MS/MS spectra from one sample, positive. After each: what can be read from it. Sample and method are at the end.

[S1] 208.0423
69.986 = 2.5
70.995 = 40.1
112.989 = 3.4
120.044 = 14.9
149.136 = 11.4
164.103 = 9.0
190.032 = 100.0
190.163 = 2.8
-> C10H10NO2S+; most likely C10H9NO2S as [M+H]+. No structure assigned. Class: Azoles. (p = 0.97). RT = 18.2 min.
Structure candidates for C10H9NO2S [M+H]+, most likely first: 29% Aeruginol, OCc1csc(-c2ccccc2O)n1; 7% 4-[4-(hydroxymethyl)-1,3-thiazol-2-yl]phenol, OCc1csc(-c2ccc(O)cc2)n1; 64% something else
Peak formulas, by exact mass: 190.032 C10H8NOS+ loss of H2O; 120.044 C7H6NO+ loss of C3H4OS; 70.995 C3H3S+ loss of C7H7NO2

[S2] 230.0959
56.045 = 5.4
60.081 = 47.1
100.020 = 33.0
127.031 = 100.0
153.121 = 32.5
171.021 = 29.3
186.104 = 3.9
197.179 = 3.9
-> [M]+ of C9H16N3O2S. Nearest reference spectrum Ergothioneine, C[N+](C)(C)C(Cc1c[nH]c(=S)[nH]1)C(=O)O; the fit is partial, so an isomer is as likely. Compound class: Carboxylic acids and derivatives. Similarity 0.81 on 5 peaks. RT = 16.2 min.
Peak formulas, by exact mass: 186.104 C8H16N3S+ loss of CO2; 171.021 C6H7N2O2S+ loss of C3H9N; 127.031 C5H7N2S+ loss of C4H9NO2; 60.081 C3H10N+ loss of C6H6N2O2S

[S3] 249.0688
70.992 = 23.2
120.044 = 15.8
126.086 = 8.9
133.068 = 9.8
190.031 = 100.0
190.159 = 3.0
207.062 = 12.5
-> Composition C12H13N2O2S+; not identified further. This ion alone may not settle the call. (p = 0.94). RT = 17.3 min.
Peak formulas, by exact mass: 190.031 C10H8NOS+ loss of C2H5NO; 120.044 C7H6NO+ loss of C5H7NOS

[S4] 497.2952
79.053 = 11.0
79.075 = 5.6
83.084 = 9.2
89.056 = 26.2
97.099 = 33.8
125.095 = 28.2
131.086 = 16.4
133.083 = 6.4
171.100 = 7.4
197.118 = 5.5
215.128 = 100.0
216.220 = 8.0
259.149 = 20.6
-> Composition C23H45O11+; not identified further. (p = 0.90). RT = 18.2 min.
Peak formulas, by exact mass: 259.149 C20H19+; 215.128 C11H19O4+; 197.118 C11H17O3+; 171.100 C9H15O3+; 131.086 C10H11+; 125.095 C8H13O+; 83.084 C6H11+; 79.053 C6H7+

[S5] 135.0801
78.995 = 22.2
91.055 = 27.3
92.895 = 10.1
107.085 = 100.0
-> C9H11O+; most likely C9H10O as [M+H]+. No structure assigned. (p = 0.95). RT = 12.9 min.
Structure candidates for C9H10O [M+H]+, most likely first: 41% 2,4-Dimethylbenzaldehyde, Cc1ccc(C=O)c(C)c1; 12% 1-ethenylbicyclo[2.2.1]hept-5-en-2-one, C=CC12C=CC(CC1=O)C2; 6% 3,4-Dimethylbenzaldehyde, Cc1ccc(C=O)cc1C; 41% something else
Peak formulas, by exact mass: 107.085 C8H11+ loss of CO; 91.055 C7H7+ loss of C2H4O

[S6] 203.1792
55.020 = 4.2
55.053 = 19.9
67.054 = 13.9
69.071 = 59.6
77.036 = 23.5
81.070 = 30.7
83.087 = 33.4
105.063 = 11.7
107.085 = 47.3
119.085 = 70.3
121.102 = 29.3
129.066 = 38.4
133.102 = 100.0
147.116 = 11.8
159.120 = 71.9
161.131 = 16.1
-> Composition C15H23+; not identified further. (p = 1.00). RT = 16.8 min.
Peak formulas, by exact mass: 161.131 C12H17+ loss of C3H6; 147.116 C11H15+ loss of C4H8; 133.102 C10H13+ loss of C5H10; 121.102 C9H13+ loss of C6H10; 119.085 C9H11+ loss of C6H12; 107.085 C8H11+ loss of C7H12; 83.087 C6H11+ loss of C9H12; 81.070 C6H9+ loss of C9H14; 69.071 C5H9+ loss of C10H14; 67.054 C5H7+ loss of C10H16; 55.053 C4H7+ loss of C11H16

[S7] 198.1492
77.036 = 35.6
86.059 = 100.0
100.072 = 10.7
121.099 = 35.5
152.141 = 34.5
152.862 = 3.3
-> Composition C11H20NO2+; not identified further. (p = 0.96). RT = 15.1 min.
Peak formulas, by exact mass: 152.141 C10H18N+ loss of CH2O2; 86.059 C4H8NO+ loss of C7H12O

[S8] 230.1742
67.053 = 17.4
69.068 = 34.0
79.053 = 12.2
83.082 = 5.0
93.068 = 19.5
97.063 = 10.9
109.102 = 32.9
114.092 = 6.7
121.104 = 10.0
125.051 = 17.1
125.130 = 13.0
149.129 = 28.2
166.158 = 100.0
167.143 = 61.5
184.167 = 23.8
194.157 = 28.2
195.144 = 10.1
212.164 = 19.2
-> C12H24NO3+; most likely C12H23NO3 as [M+H]+. No structure assigned. (p = 0.83). RT = 17.8 min.
Peak formulas, by exact mass: 212.164 C12H22NO2+ loss of H2O; 184.167 C11H22NO+ loss of CH2O2; 167.143 C11H19O+ loss of CH5NO2; 166.158 C11H20N+ loss of CH2O2 + H2O; 114.092 C6H12NO+ loss of C6H12O2; 109.102 C8H13+ loss of C4H11NO3; 97.063 C6H9O+ loss of C6H15NO2; 93.068 C7H9+ loss of C5H15NO3; 79.053 C6H7+ loss of C6H17NO3; 69.068 C5H9+ loss of C7H15NO3; 67.053 C5H7+ loss of C7H17NO3

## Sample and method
Source: Streptomyces sp.
Acquired on: 6530A Q-TOF LC/MS
Preparation in this study: Bacterial extracts at 300 ng/uL, 2 uL injection, reverse phase C18 LC, positive electrospray ionization on an Agilent 6530A Q-TOF.
Latitude and longitude as deposited: 18.06 N, 89.48 W
Project: Mexican Actinobacterial Isolates
Keywords: Streptomyces, Nocardia, Natural products
